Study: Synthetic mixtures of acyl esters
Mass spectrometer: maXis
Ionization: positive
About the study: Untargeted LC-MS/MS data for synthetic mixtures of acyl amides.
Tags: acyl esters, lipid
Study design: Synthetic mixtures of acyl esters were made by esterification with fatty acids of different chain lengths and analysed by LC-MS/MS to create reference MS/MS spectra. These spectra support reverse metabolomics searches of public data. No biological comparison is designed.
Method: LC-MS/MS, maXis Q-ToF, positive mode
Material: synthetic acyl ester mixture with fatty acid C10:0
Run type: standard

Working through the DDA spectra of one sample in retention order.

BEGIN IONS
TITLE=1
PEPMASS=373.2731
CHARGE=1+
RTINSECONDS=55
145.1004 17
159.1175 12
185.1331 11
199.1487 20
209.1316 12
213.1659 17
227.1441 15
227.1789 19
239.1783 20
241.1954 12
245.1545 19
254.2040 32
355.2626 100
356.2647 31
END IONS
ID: The ion is C24H37O3+. Estimated probability 1.00.
Peak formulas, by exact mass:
- 145.1004: C11H13+
- 159.1175: C12H15+
- 185.1331: C14H17+
- 199.1487: C15H19+
- 227.1789: C17H23+
- 239.1783: C18H23+
- 241.1954: C18H25+
- 355.2626: C24H35O2+ (loss of H2O)

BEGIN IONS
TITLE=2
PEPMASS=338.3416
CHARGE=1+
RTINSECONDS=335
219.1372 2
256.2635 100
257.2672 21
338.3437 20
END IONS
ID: The ion is C22H44NO+. Estimated probability 0.97.
Peak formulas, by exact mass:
- 256.2635: C16H34NO+ (loss of C6H10)
- 338.3437: C22H44NO+ precursor
Ranked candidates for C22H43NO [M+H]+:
- 0.27 N-cyclohexylhexadecanamide, CCCCCCCCCCCCCCCC(=O)NC1CCCCC1
- 0.73 none of these

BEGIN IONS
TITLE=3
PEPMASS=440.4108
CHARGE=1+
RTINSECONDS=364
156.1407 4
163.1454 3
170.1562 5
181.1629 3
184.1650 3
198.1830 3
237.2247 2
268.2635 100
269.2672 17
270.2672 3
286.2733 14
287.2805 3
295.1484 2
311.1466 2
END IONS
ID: Ion C27H54NO3+, likely [M+H]+ of C27H53NO3; structure open. Estimated probability 0.91.
Peak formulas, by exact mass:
- 268.2635: C17H34NO+
- 286.2733: C17H36NO2+

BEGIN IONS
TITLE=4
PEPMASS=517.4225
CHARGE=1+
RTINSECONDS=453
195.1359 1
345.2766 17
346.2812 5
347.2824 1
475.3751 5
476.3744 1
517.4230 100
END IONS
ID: Ion C31H58NaO4+, likely [M+Na]+ of C31H58O4; structure open. This ion alone may not settle the call. Estimated probability 0.93.
Peak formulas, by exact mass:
- 195.1359: C10H20NaO2+
- 345.2766: C21H38NaO2+
- 475.3751: C28H52NaO4+ (loss of C3H6)
- 517.4230: C31H58NaO4+ precursor

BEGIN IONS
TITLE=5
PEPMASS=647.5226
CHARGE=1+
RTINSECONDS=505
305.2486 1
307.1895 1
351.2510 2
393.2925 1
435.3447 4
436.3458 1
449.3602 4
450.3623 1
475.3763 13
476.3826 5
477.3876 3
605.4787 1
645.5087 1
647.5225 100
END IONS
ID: Best ion formula, uncertain: C38H72NaO6+.
Peak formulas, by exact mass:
- 307.1895: C18H27O4+
- 351.2510: C19H36NaO4+
- 435.3447: C25H48NaO4+
- 449.3602: C26H50NaO4+
- 475.3763: C28H52NaO4+
- 647.5225: C38H72NaO6+ precursor
